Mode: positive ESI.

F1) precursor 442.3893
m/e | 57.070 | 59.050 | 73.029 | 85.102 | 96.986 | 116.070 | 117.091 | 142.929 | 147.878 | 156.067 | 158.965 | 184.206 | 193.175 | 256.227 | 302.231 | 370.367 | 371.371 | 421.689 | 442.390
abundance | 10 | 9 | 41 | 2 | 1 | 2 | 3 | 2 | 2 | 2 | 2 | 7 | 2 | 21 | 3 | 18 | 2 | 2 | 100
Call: Ion formula C26H52NO4+; adduct and structure open. RT 772 s.
Peak assignments: 442.390: C26H52NO4+ precursor; 370.367: C23H48NO2+ loss of C3H4O2; 302.231: C16H32NO4+ loss of C10H20; 256.227: C15H30NO2+ loss of C11H22O2; 184.206: C12H26N+; 117.091: C6H13O2+; 116.070: C5H10NO2+; 73.029: C3H5O2+; 59.050: C3H7O+; 57.070: C4H9+

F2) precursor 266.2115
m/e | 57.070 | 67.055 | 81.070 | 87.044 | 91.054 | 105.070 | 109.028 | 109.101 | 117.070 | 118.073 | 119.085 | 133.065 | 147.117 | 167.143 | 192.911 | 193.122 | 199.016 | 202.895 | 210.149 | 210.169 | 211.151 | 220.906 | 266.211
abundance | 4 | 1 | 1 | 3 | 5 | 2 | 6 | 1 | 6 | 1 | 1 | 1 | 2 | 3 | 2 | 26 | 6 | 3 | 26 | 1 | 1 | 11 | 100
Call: Likely formula C16H27NO2 ([M+H]+, ion C16H28NO2+). RT 774 s.
Peak assignments: 266.211: C16H28NO2+ precursor; 210.149: C12H20NO2+ loss of C4H8; 193.122: C12H17O2+ loss of C4H11N; 167.143: C11H19O+ loss of C5H9NO; 147.117: C11H15+ loss of C5H13NO2; 117.070: C9H9+ loss of C7H19NO2; 109.028: C6H5O2+ loss of C10H23N; 105.070: C8H9+ loss of C8H19NO2; 91.054: C7H7+ loss of C9H21NO2; 87.044: C4H7O2+ loss of C12H21N; 57.070: C4H9+

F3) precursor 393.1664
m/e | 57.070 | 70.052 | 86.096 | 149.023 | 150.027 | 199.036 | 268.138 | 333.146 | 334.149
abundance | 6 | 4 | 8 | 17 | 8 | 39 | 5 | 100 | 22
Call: Likely formula C22H26O5 ([M+Na]+, ion C22H26NaO5+). RT 774 s.
Peak assignments: 333.146: C20H22NaO3+ loss of C2H4O2; 199.036: C10H8NaO3+ loss of C12H18O2; 149.023: C8H5O3+; 57.070: C4H9+
Chance of each structure for C22H26O5 [M+Na]+: CC(=O)OC(CC=C(C)C)C(C)=CCOc1cc(=O)oc2cccc(C)c12 (6%); CC(=O)OCC(=CCOc1cc(=O)oc2cccc(C)c12)CCC=C(C)C (4%); none of these (90%)

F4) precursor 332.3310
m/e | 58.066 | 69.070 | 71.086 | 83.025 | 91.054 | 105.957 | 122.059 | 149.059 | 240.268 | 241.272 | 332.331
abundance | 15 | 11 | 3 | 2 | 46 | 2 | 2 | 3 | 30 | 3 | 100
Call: Ion formula C23H42N+; adduct and structure open. RT 775 s.
Peak assignments: 332.331: C23H42N+ precursor; 240.268: C16H34N+ loss of C7H8; 91.054: C7H7+; 71.086: C5H11+; 69.070: C5H9+; 58.066: C3H8N+

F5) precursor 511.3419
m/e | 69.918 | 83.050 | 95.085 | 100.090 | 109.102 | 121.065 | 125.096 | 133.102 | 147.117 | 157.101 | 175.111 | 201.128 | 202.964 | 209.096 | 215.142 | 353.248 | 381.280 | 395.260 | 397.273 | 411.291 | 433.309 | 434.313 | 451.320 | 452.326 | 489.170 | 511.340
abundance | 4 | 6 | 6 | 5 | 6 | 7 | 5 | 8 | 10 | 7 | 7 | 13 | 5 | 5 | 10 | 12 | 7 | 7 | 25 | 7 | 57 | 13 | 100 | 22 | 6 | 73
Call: Ion formula C32H47O5+; adduct and structure open. RT 776 s.
Peak assignments: 511.340: C32H47O5+ precursor; 451.320: C30H43O3+ loss of C2H4O2; 433.309: C30H41O2+ loss of C2H6O3; 411.291: C27H39O3+ loss of C5H8O2; 397.273: C26H37O3+ loss of C6H10O2; 381.280: C26H37O2+ loss of C6H10O3; 353.248: C24H33O2+ loss of C8H14O3; 215.142: C15H19O+; 209.096: C15H13O+; 201.128: C14H17O+; 175.111: C12H15O+; 157.101: C12H13+; 147.117: C11H15+; 133.102: C10H13+; 125.096: C8H13O+; 121.065: C8H9O+; 109.102: C8H13+; 95.085: C7H11+; 83.050: C5H7O+
Chance of each structure for C32H46O5 [M+H]+: CC(=O)OC(CC(C)C1=C2C=CC3C4(C)CCC(=O)C(C)(C)C4CCC3(C)C2(C)CC1=O)C1OC1(C)C (21%); none of these (79%)

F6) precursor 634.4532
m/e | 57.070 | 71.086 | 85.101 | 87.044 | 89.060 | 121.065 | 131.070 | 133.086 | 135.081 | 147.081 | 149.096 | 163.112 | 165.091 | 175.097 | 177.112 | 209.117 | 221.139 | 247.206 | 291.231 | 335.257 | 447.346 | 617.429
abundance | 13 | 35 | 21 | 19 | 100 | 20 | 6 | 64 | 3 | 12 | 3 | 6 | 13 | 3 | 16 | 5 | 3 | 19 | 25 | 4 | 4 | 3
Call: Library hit: Nonoxynol-9; C33H60O10; [M+NH4]+; CCCCCCCCCc1ccc(OCCOCCOCCOCCOCCOCCOCCOCCOCCO)cc1. RT 778 s.
Peak assignments: 617.429: C33H61O10+ loss of NH3; 335.257: C21H35O3+ from *CCOCCOCCOc1ccc(CCCCCCCCC)cc1; 291.231: C19H31O2+ from *CCOCCOc1ccc(CCCCCCCCC)cc1; 247.206: C17H27O+ from *CCOc1ccc(CCCCCCCCC)cc1; 221.139: C10H21O5+ from *CCOCCOCCOCCOCCO; 209.117: C12H17O3+; 177.112: C8H17O4+ from *CCOCCOCCOCCO; 175.097: C8H15O4+; 165.091: C10H13O2+; 163.112: C11H15O+; 149.096: C10H13O+; 147.081: C10H11O+; 135.081: C9H11O+; 133.086: C6H13O3+ from *CCOCCOCCO; 131.070: C6H11O3+; 121.065: C8H9O+; 89.060: C4H9O2+ from *CCOCCO; 87.044: C4H7O2+; 85.101: C6H13+ from *CCCCCC; 71.086: C5H11+ from *CCCCC; 57.070: C4H9+ from *CCCC

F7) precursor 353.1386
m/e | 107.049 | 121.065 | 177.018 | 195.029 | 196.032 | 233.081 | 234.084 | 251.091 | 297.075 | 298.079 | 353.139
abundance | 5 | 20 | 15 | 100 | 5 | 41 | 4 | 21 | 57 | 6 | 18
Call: Ion formula C21H21O5+; adduct and structure open. RT 778 s.
Peak assignments: 353.139: C21H21O5+ precursor; 297.075: C17H13O5+ loss of C4H8; 251.091: C13H15O5+ loss of C8H6; 233.081: C13H13O4+ loss of C8H8O; 195.029: C9H7O5+ loss of C12H14; 177.018: C9H5O4+ loss of C12H16O; 121.065: C8H9O+; 107.049: C7H7O+

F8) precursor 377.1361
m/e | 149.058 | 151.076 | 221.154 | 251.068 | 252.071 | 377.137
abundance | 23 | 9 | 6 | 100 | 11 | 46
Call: Likely formula C21H22O5 ([M+Na]+, ion C21H22NaO5+). RT 782 s.
Peak assignments: 377.137: C21H22NaO5+ precursor; 251.068: C14H12NaO3+ loss of C7H10O2; 151.076: C9H11O2+; 149.058: C7H10NaO2+

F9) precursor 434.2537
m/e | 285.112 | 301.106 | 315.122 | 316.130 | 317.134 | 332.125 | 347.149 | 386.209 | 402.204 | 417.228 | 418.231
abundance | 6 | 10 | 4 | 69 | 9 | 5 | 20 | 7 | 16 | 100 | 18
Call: schisandrin A, C24H32O6, [M+NH4]+, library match (level 2). SMILES COc1cc2c(c(OC)c1OC)-c1c(cc(OC)c(OC)c1OC)CC(C)C(C)C2. RT 783 s.
Peak assignments: 417.228: C24H33O6+ loss of NH3; 402.204: C23H30O6+•; 347.149: C19H23O6+ loss of C5H13N; 316.130: C18H20O5+•

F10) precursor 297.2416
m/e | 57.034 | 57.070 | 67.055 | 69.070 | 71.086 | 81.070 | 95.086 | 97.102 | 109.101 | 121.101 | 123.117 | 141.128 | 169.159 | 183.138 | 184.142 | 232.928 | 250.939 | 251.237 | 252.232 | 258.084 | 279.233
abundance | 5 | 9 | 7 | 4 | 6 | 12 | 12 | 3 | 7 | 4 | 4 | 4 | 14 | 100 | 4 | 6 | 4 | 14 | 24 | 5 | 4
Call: Ion formula C18H33O3+; adduct and structure open. RT 787 s.
Peak assignments: 251.237: C17H31O+ loss of CH2O2; 183.138: C11H19O2+ loss of C7H14O; 169.159: C11H21O+ loss of C7H12O2; 121.101: C9H13+ loss of C9H20O3; 109.101: C8H13+ loss of C10H20O3; 95.086: C7H11+; 81.070: C6H9+; 71.086: C5H11+; 69.070: C5H9+; 67.055: C5H7+; 57.070: C4H9+; 57.034: C3H5O+

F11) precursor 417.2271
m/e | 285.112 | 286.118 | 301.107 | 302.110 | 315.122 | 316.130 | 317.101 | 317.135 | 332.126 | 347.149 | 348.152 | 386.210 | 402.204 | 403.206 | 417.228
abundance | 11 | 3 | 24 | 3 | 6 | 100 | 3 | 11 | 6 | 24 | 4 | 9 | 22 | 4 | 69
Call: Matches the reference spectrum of schisandrin A. Formula C24H32O6, ion [M+H]+, structure COc1cc2c(c(OC)c1OC)-c1c(cc(OC)c(OC)c1OC)CC(C)C(C)C2. RT 789 s.
Peak assignments: 417.228: C24H33O6+ precursor; 402.204: C23H30O6+•; 347.149: C19H23O6+ loss of C5H10; 317.101: C17H17O6+ loss of C7H16; 316.130: C18H20O5+•; 315.122: C18H19O5+ loss of C6H14O; 301.107: C17H17O5+ loss of C7H16O; 285.112: C17H17O4+ loss of C7H16O2

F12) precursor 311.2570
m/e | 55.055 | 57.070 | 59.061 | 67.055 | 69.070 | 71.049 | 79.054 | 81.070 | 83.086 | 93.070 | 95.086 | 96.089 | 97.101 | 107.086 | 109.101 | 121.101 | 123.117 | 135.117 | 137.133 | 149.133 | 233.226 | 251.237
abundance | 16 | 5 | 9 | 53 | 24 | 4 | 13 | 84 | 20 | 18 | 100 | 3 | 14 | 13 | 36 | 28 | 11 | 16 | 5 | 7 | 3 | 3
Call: Ion formula C19H35O3+; adduct and structure open. RT 789 s.
Peak assignments: 149.133: C11H17+ loss of C8H18O3; 137.133: C10H17+ loss of C9H18O3; 135.117: C10H15+ loss of C9H20O3; 123.117: C9H15+ loss of C10H20O3; 121.101: C9H13+ loss of C10H22O3; 109.101: C8H13+; 107.086: C8H11+; 97.101: C7H13+; 95.086: C7H11+; 93.070: C7H9+; 83.086: C6H11+; 81.070: C6H9+; 79.054: C6H7+; 69.070: C5H9+; 67.055: C5H7+; 57.070: C4H9+; 55.055: C4H7+

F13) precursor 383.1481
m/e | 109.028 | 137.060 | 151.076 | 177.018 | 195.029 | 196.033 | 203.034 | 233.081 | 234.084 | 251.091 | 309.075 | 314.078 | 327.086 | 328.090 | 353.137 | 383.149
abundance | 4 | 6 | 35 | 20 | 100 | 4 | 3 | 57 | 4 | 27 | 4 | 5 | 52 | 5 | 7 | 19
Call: Best ion formula, uncertain: C22H23O6+. RT 789 s.
Peak assignments: 383.149: C22H23O6+ precursor; 353.137: C21H21O5+ loss of CH2O; 327.086: C18H15O6+ loss of C4H8; 309.075: C18H13O5+ loss of C4H10O; 251.091: C13H15O5+ loss of C9H8O; 233.081: C13H13O4+ loss of C9H10O2; 195.029: C9H7O5+ loss of C13H16O; 177.018: C9H5O4+; 151.076: C9H11O2+; 137.060: C8H9O2+

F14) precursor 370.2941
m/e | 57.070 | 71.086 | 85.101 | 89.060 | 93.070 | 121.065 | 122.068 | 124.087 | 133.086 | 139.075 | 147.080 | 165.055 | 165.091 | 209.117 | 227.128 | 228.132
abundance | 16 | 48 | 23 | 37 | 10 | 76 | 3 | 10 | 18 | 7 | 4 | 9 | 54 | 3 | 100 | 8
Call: Likely formula C21H36O4 ([M+NH4]+, ion C21H40NO4+). RT 790 s.
Peak assignments: 227.128: C12H19O4+ loss of C9H21N; 165.091: C10H13O2+; 165.055: C9H9O3+; 139.075: C8H11O2+; 121.065: C8H9O+; 93.070: C7H9+; 85.101: C6H13+; 71.086: C5H11+; 57.070: C4H9+
Chance of each structure for C21H36O4 [M+NH4]+: CCCCCCC(C)(C)c1ccc(OCCOCCOCCO)cc1 (29%); none of these (71%)

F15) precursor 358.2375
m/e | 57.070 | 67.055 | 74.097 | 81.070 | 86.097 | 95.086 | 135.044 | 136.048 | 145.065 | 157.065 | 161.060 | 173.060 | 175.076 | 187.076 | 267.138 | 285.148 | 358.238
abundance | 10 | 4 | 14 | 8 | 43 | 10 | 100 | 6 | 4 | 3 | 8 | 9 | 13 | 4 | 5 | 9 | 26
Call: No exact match. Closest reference: guineensine, CC(C)CNC(=O)C=CC=CCCCCCCC=Cc1ccc2c(c1)OCO2 ([M+H]+ 384.2533), shifted by -26.0157 (-C2H2). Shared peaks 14, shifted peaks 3. Ion C22H32NO3+, neutral C22H31NO3. Probably C2H2 fewer; the site is not known. The scaffold is a hypothesis. RT 792 s.
Peak assignments: 358.238: C22H32NO3+ precursor; 285.148: C18H21O3+ loss of C4H11N; 187.076: C12H11O2+ loss of C10H21NO; 175.076: C11H11O2+ loss of C11H21NO; 173.060: C11H9O2+ loss of C11H23NO; 161.060: C10H9O2+ loss of C12H23NO; 135.044: C8H7O2+; 95.086: C7H11+; 86.097: C5H12N+; 81.070: C6H9+; 74.097: C4H12N+; 67.055: C5H7+; 57.070: C4H9+

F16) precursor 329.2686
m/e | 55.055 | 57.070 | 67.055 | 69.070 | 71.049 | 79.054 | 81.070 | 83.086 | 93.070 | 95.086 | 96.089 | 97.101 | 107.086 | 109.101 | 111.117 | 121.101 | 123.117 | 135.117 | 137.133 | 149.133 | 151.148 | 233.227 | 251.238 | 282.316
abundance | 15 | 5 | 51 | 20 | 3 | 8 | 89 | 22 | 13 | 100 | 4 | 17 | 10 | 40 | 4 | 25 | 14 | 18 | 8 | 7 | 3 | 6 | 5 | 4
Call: Likely formula C19H36O4 ([M+H]+, ion C19H37O4+). RT 794 s.
Peak assignments: 251.238: C17H31O+ loss of C2H6O3; 233.227: C17H29+ loss of C2H8O4; 149.133: C11H17+ loss of C8H20O4; 137.133: C10H17+ loss of C9H20O4; 135.117: C10H15+ loss of C9H22O4; 123.117: C9H15+; 121.101: C9H13+; 111.117: C8H15+; 109.101: C8H13+; 107.086: C8H11+; 97.101: C7H13+; 95.086: C7H11+; 93.070: C7H9+; 83.086: C6H11+; 81.070: C6H9+; 79.054: C6H7+; 69.070: C5H9+; 67.055: C5H7+; 57.070: C4H9+; 55.055: C4H7+

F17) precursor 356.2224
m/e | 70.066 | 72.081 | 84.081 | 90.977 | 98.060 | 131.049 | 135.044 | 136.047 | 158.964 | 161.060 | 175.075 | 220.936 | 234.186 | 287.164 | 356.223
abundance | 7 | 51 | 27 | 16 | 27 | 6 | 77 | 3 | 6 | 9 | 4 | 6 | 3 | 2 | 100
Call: Ion formula C22H30NO3+; adduct and structure open. RT 795 s.
Peak assignments: 356.223: C22H30NO3+ precursor; 175.075: C11H11O2+ loss of C11H19NO; 161.060: C10H9O2+ loss of C12H21NO; 135.044: C8H7O2+; 131.049: C9H7O+; 98.060: C5H8NO+; 84.081: C5H10N+; 72.081: C4H10N+; 70.066: C4H8N+

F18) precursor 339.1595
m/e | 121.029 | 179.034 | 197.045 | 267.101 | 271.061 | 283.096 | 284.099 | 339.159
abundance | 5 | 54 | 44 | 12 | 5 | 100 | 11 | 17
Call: Ion formula C21H23O4+; adduct and structure open. RT 797 s.
Peak assignments: 339.159: C21H23O4+ precursor; 283.096: C17H15O4+ loss of C4H8; 267.101: C17H15O3+ loss of C4H8O; 179.034: C9H7O4+ loss of C12H16; 121.029: C7H5O2+

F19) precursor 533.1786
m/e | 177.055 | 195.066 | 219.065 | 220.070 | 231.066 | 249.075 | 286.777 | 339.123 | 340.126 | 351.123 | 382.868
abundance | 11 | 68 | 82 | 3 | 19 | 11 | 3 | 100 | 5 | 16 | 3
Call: Likely formula C30H28O9 ([M+H]+, ion C30H29O9+). RT 799 s.
Peak assignments: 351.123: C21H19O5+ loss of C9H10O4; 339.123: C20H19O5+ loss of C10H10O4; 249.075: C13H13O5+; 231.066: C13H11O4+; 219.065: C12H11O4+; 195.066: C10H11O4+; 177.055: C10H9O3+
Chance of each structure for C30H28O9 [M+H]+: CC(=O)c1c(O)c(C)c(O)c(Cc2c(O)c3c(c(C(=O)C=Cc4ccc(O)cc4)c2O)OC(C)(C)C=C3)c1O (15%); CC(=O)c1c(O)c(C)c(O)c(Cc2c3c(c(O)c4c2OC(c2ccc(O)cc2)CC4=O)C=CC(C)(C)O3)c1O (5%); none of these (80%)

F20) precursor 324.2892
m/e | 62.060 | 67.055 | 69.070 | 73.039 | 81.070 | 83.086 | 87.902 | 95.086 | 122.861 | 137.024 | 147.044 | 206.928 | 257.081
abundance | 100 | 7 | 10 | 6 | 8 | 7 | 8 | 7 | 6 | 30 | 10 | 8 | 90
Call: Fragments are those of a N-acylethanolamine. Mass fits NAE 18:2, C20H37NO2, as [M+H]+. RT 799 s.
Peak assignments: 95.086: C7H11+; 83.086: C6H11+; 81.070: C6H9+; 69.070: C5H9+; 67.055: C5H7+; 62.060: C2H8NO+

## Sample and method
Acquired on: Q-Exactive plus
Preparation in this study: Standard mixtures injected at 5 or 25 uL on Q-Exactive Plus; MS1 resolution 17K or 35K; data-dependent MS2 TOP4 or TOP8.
Sample: material: NIH standard mixture; dose: concentration level 1; run type: standard; method: MS1 resolution 17K, TOP8
Dataset: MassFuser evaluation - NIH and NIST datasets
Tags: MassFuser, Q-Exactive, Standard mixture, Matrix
